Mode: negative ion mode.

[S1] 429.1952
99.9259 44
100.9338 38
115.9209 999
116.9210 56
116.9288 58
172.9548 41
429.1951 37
Unknown. Energy setting: 27.5.

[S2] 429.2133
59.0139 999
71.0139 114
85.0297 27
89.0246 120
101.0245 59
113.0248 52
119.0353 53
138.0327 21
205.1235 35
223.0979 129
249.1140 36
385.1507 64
Ion C21H33O9-, likely [M-H]- of C21H34O9; structure open. (p = 0.72). Energy setting: 27.5.
Annotated peaks: m/z 59.0139 C2H3O2-; m/z 71.0139 C3H3O2-; m/z 89.0246 C3H5O3-; m/z 101.0245 C4H5O3-; m/z 113.0248 C5H5O3-; m/z 119.0353 C4H7O4-; m/z 223.0979 C12H15O4-; m/z 385.1507 C18H25O9-

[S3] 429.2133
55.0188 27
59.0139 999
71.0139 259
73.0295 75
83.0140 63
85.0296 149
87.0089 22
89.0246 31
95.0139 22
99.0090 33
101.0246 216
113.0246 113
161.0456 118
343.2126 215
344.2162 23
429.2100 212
Ion C21H33O9-, likely [M-H]- of C21H34O9; structure open. (p = 0.70). Energy setting: 27.5.
Annotated peaks: m/z 59.0139 C2H3O2-; m/z 71.0139 C3H3O2-; m/z 73.0295 C3H5O2-; m/z 83.0140 C4H3O2-; m/z 85.0296 C4H5O2-; m/z 101.0246 C4H5O3-; m/z 113.0246 C5H5O3-; m/z 161.0456 C6H9O5-; m/z 343.2126 C18H31O6-; m/z 429.2100 C21H33O9- precursor

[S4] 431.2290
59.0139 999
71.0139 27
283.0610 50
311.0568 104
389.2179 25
The ion is C21H35O9-. (p = 1.00). Energy setting: 27.5.
Annotated peaks: m/z 59.0139 C2H3O2-

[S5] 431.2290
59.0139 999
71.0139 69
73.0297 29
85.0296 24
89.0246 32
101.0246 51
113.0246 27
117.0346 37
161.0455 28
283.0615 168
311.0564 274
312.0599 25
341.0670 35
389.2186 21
The ion is C21H35O9-. (p = 1.00). Energy setting: 27.5.
Annotated peaks: m/z 59.0139 C2H3O2-; m/z 71.0139 C3H3O2-; m/z 101.0246 C4H5O3-

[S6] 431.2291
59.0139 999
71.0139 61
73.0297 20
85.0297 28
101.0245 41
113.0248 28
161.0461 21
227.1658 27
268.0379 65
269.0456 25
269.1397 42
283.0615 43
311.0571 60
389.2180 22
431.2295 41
The ion is C21H35O9-. (p = 1.00). Energy setting: 27.5.
Annotated peaks: m/z 59.0139 C2H3O2-; m/z 71.0139 C3H3O2-; m/z 101.0245 C4H5O3-; m/z 269.1397 C14H21O5-; m/z 431.2295 C21H35O9- precursor

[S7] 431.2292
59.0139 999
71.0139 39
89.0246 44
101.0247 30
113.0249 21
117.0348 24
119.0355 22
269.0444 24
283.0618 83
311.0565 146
The ion is C21H35O9-. (p = 1.00). Energy setting: 27.5.
Annotated peaks: m/z 59.0139 C2H3O2-; m/z 89.0246 C3H5O3-

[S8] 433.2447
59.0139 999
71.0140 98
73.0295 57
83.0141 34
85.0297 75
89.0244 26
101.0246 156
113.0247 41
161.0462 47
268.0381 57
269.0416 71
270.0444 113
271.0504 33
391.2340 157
The ion is C21H37O9-. (p = 0.99). Energy setting: 27.5.
Annotated peaks: m/z 59.0139 C2H3O2-; m/z 71.0140 C3H3O2-; m/z 73.0295 C3H5O2-; m/z 85.0297 C4H5O2-; m/z 101.0246 C4H5O3-; m/z 113.0247 C5H5O3-; m/z 161.0462 C6H9O5-; m/z 391.2340 C19H35O8-

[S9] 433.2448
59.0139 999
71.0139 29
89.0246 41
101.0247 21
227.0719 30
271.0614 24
The ion is C21H37O9-. (p = 0.99). Energy setting: 27.5.
Annotated peaks: m/z 59.0139 C2H3O2-; m/z 89.0246 C3H5O3-

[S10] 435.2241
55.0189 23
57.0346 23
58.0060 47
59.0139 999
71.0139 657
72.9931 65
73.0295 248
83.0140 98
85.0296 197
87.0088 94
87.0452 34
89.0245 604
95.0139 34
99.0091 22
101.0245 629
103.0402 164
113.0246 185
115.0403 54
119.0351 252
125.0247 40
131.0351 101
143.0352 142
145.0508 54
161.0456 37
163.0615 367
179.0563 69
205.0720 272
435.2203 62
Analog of Geranyl 6-O-alpha-L-arabinofuranosyl-beta-D-glucopyranoside (CC(C)=CCCC(C)=CCOC1OC(COC2OC(CO)C(O)C2O)C(O)C(O)C1O); mass difference -12.0000, -C. So [M-H]- of C20H36O10. The formula is firmer than the structure. Energy setting: 27.5.
Annotated peaks: m/z 55.0189 C3H3O-; m/z 57.0346 C3H5O-; m/z 59.0139 C2H3O2-; m/z 71.0139 C3H3O2-; m/z 72.9931 C2HO3-; m/z 73.0295 C3H5O2-; m/z 83.0140 C4H3O2-; m/z 85.0296 C4H5O2-; m/z 87.0088 C3H3O3-; m/z 89.0245 C3H5O3-; m/z 95.0139 C5H3O2-; m/z 99.0091 C4H3O3-; m/z 101.0245 C4H5O3-; m/z 113.0246 C5H5O3-; m/z 119.0351 C4H7O4-; m/z 125.0247 C6H5O3-; m/z 131.0351 C5H7O4-; m/z 143.0352 C6H7O4-; m/z 161.0456 C6H9O5-; m/z 179.0563 C6H11O6-; m/z 435.2203 C20H35O10- precursor

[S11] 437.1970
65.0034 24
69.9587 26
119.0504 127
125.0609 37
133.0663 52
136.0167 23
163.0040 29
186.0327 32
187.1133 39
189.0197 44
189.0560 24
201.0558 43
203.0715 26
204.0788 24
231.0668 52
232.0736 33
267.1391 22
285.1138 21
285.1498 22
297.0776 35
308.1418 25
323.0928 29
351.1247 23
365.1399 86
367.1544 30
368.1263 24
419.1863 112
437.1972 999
Ion C26H29O6-, likely [M-H]- of C26H30O6; structure open. (p = 0.99). Energy setting: 27.5.
Annotated peaks: m/z 65.0034 C4HO-; m/z 119.0504 C8H7O-; m/z 125.0609 C7H9O2-; m/z 133.0663 C9H9O-; m/z 136.0167 C7H4O3-•; m/z 186.0327 C11H6O3-•; m/z 187.1133 C13H15O-; m/z 189.0560 C11H9O3-; m/z 201.0558 C12H9O3-; m/z 203.0715 C12H11O3-; m/z 204.0788 C12H12O3-•; m/z 231.0668 C13H11O4-; m/z 232.0736 C13H12O4-•; m/z 267.1391 C18H19O2-; m/z 285.1138 C17H17O4-; m/z 285.1498 C18H21O3-; m/z 297.0776 C17H13O5-; m/z 308.1418 C20H20O3-•; m/z 323.0928 C19H15O5-; m/z 351.1247 C21H19O5-; m/z 365.1399 C22H21O5-; m/z 368.1263 C21H20O6-•; m/z 419.1863 C26H27O5-; m/z 437.1972 C26H29O6- precursor
Structure candidates for C26H30O6 [M-H]-, most likely first: C=C(C)C(O)Cc1c(O)c(CC=C(C)C)c(O)c2c1OC(c1ccc(OC)cc1)CC2=O (in silico), p=0.13; C=C(C)C(O)Cc1c(O)c(CC=C(C)C)c2c(c1O)C(=O)CC(c1ccc(OC)cc1)O2 (in silico), p=0.08; not listed, p=0.79

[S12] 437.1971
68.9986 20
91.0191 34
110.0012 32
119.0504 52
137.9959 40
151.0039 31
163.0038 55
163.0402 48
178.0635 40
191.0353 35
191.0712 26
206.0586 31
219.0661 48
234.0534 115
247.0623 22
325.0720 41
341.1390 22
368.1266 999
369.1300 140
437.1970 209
Ion C26H29O6-, likely [M-H]- of C26H30O6; structure open. (p = 0.99). Energy setting: 27.5.
Annotated peaks: m/z 119.0504 C8H7O-; m/z 163.0402 C9H7O3-; m/z 219.0661 C12H11O4-; m/z 234.0534 C12H10O5-•; m/z 325.0720 C18H13O6-; m/z 368.1266 C21H20O6-•; m/z 437.1970 C26H29O6- precursor

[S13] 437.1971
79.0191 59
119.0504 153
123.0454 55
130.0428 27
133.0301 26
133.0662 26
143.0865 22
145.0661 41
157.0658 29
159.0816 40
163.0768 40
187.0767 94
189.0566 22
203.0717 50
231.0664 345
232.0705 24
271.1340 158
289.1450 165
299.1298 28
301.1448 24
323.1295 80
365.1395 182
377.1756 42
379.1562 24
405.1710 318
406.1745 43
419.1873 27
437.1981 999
The ion is C26H29O6-. (p = 0.99). Energy setting: 27.5.
Annotated peaks: m/z 79.0191 C5H3O-; m/z 119.0504 C8H7O-; m/z 123.0454 C7H7O2-; m/z 133.0301 C8H5O2-; m/z 133.0662 C9H9O-; m/z 143.0865 C11H11-; m/z 145.0661 C10H9O-; m/z 157.0658 C11H9O-; m/z 159.0816 C11H11O-; m/z 163.0768 C10H11O2-; m/z 187.0767 C12H11O2-; m/z 189.0566 C11H9O3-; m/z 203.0717 C12H11O3-; m/z 231.0664 C13H11O4-; m/z 271.1340 C17H19O3-; m/z 289.1450 C17H21O4-; m/z 299.1298 C18H19O4-; m/z 301.1448 C18H21O4-; m/z 323.1295 C20H19O4-; m/z 365.1395 C22H21O5-; m/z 377.1756 C24H25O4-; m/z 379.1562 C23H23O5-; m/z 405.1710 C25H25O5-; m/z 419.1873 C26H27O5-; m/z 437.1981 C26H29O6- precursor

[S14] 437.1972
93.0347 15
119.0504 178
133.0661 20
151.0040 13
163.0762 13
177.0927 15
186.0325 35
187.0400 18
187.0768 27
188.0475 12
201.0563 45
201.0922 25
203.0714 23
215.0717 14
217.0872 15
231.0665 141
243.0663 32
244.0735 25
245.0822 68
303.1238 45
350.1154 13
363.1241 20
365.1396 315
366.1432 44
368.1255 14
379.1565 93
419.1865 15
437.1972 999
Ion C26H29O6-, likely [M-H]- of C26H30O6; structure open. (p = 0.99). Energy setting: 27.5.
Annotated peaks: m/z 93.0347 C6H5O-; m/z 119.0504 C8H7O-; m/z 133.0661 C9H9O-; m/z 163.0762 C10H11O2-; m/z 177.0927 C11H13O2-; m/z 186.0325 C11H6O3-•; m/z 187.0400 C11H7O3-; m/z 187.0768 C12H11O2-; m/z 201.0563 C12H9O3-; m/z 201.0922 C13H13O2-; m/z 203.0714 C12H11O3-; m/z 215.0717 C13H11O3-; m/z 217.0872 C13H13O3-; m/z 231.0665 C13H11O4-; m/z 243.0663 C14H11O4-; m/z 245.0822 C14H13O4-; m/z 303.1238 C17H19O5-; m/z 363.1241 C22H19O5-; m/z 365.1396 C22H21O5-; m/z 379.1565 C23H23O5-; m/z 419.1865 C26H27O5-; m/z 437.1972 C26H29O6- precursor

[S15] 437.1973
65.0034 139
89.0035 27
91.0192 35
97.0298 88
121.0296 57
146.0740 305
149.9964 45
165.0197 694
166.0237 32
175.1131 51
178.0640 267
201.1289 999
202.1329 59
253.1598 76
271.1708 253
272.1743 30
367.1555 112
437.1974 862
The ion is C26H29O6-. Class: Flavonoids. (p = 0.99). Energy setting: 27.5.
Annotated peaks: m/z 65.0034 C4HO-; m/z 97.0298 C5H5O2-; m/z 121.0296 C7H5O2-; m/z 146.0740 C10H10O-•; m/z 165.0197 C8H5O4-; m/z 175.1131 C12H15O-; m/z 178.0640 C10H10O3-•; m/z 201.1289 C14H17O-; m/z 253.1598 C18H21O-; m/z 271.1708 C18H23O2-; m/z 367.1555 C22H23O5-; m/z 437.1974 C26H29O6- precursor

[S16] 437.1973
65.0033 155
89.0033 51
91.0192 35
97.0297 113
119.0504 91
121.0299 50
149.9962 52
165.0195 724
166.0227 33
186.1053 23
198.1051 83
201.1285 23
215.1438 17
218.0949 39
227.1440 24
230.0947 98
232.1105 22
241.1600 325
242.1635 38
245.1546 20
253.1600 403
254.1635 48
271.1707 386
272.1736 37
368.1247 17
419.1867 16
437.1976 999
The ion is C26H29O6-. Class: Flavonoids. (p = 0.99). Energy setting: 27.5.
Annotated peaks: m/z 65.0033 C4HO-; m/z 97.0297 C5H5O2-; m/z 119.0504 C8H7O-; m/z 121.0299 C7H5O2-; m/z 165.0195 C8H5O4-; m/z 198.1051 C14H14O-•; m/z 230.0947 C14H14O3-•; m/z 241.1600 C17H21O-; m/z 253.1600 C18H21O-; m/z 271.1707 C18H23O2-; m/z 437.1976 C26H29O6- precursor

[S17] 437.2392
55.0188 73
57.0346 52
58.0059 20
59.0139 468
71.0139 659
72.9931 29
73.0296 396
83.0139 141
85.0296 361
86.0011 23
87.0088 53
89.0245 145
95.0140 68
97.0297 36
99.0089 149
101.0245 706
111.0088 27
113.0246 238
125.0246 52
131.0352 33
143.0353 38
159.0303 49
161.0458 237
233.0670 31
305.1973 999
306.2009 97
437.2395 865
The ion is C20H37O10-. Class: Fatty Acyls. (p = 1.00). Energy setting: 27.5.
Annotated peaks: m/z 55.0188 C3H3O-; m/z 57.0346 C3H5O-; m/z 59.0139 C2H3O2-; m/z 71.0139 C3H3O2-; m/z 73.0296 C3H5O2-; m/z 83.0139 C4H3O2-; m/z 85.0296 C4H5O2-; m/z 87.0088 C3H3O3-; m/z 89.0245 C3H5O3-; m/z 95.0140 C5H3O2-; m/z 99.0089 C4H3O3-; m/z 101.0245 C4H5O3-; m/z 113.0246 C5H5O3-; m/z 125.0246 C6H5O3-; m/z 159.0303 C6H7O5-; m/z 161.0458 C6H9O5-; m/z 305.1973 C15H29O6-; m/z 437.2395 C20H37O10- precursor

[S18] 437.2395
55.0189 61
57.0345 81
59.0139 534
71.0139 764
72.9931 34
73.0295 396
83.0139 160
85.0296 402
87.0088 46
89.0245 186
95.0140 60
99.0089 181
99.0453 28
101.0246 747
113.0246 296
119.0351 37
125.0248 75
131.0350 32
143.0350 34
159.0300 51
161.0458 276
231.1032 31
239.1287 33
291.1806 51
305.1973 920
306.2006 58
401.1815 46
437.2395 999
The ion is C20H37O10-. Class: Fatty Acyls. (p = 1.00). Energy setting: 27.5.
Annotated peaks: m/z 55.0189 C3H3O-; m/z 57.0345 C3H5O-; m/z 59.0139 C2H3O2-; m/z 71.0139 C3H3O2-; m/z 73.0295 C3H5O2-; m/z 83.0139 C4H3O2-; m/z 85.0296 C4H5O2-; m/z 87.0088 C3H3O3-; m/z 89.0245 C3H5O3-; m/z 95.0140 C5H3O2-; m/z 99.0089 C4H3O3-; m/z 101.0246 C4H5O3-; m/z 113.0246 C5H5O3-; m/z 119.0351 C4H7O4-; m/z 125.0248 C6H5O3-; m/z 159.0300 C6H7O5-; m/z 161.0458 C6H9O5-; m/z 305.1973 C15H29O6-; m/z 437.2395 C20H37O10- precursor

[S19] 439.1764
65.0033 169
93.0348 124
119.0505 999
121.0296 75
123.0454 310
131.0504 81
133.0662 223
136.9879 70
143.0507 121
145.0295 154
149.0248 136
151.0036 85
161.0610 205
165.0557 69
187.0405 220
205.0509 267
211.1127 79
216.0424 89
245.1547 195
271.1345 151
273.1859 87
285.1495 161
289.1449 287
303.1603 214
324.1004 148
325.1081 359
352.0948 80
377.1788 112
Ion C25H27O7-, likely [M-H]- of C25H28O7; structure open. (p = 0.72). Energy setting: 27.5.
Annotated peaks: m/z 65.0033 C4HO-; m/z 93.0348 C6H5O-; m/z 119.0505 C8H7O-; m/z 121.0296 C7H5O2-; m/z 123.0454 C7H7O2-; m/z 131.0504 C9H7O-; m/z 133.0662 C9H9O-; m/z 143.0507 C10H7O-; m/z 145.0295 C9H5O2-; m/z 149.0248 C8H5O3-; m/z 161.0610 C10H9O2-; m/z 165.0557 C9H9O3-; m/z 187.0405 C11H7O3-; m/z 205.0509 C11H9O4-; m/z 211.1127 C15H15O-; m/z 245.1547 C16H21O2-; m/z 271.1345 C17H19O3-; m/z 285.1495 C18H21O3-; m/z 289.1449 C17H21O4-; m/z 303.1603 C18H23O4-; m/z 324.1004 C19H16O5-•; m/z 325.1081 C19H17O5-

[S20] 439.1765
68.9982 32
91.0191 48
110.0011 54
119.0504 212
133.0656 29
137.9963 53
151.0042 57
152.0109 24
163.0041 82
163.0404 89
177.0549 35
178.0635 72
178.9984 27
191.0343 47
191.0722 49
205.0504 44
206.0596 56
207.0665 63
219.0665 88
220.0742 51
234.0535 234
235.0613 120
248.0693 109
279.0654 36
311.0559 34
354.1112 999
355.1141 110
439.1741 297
Ion C25H27O7-, likely [M-H]- of C25H28O7; structure open. (p = 0.99). Energy setting: 27.5.
Annotated peaks: m/z 119.0504 C8H7O-; m/z 163.0404 C9H7O3-; m/z 191.0722 C11H11O3-; m/z 205.0504 C11H9O4-; m/z 207.0665 C11H11O4-; m/z 219.0665 C12H11O4-; m/z 234.0535 C12H10O5-•; m/z 235.0613 C12H11O5-; m/z 248.0693 C13H12O5-•; m/z 354.1112 C20H18O6-•; m/z 439.1741 C25H27O7- precursor

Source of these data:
Study organism: Rhynchosia volubilis
Mass spectrometer: Q Exactive
Dataset: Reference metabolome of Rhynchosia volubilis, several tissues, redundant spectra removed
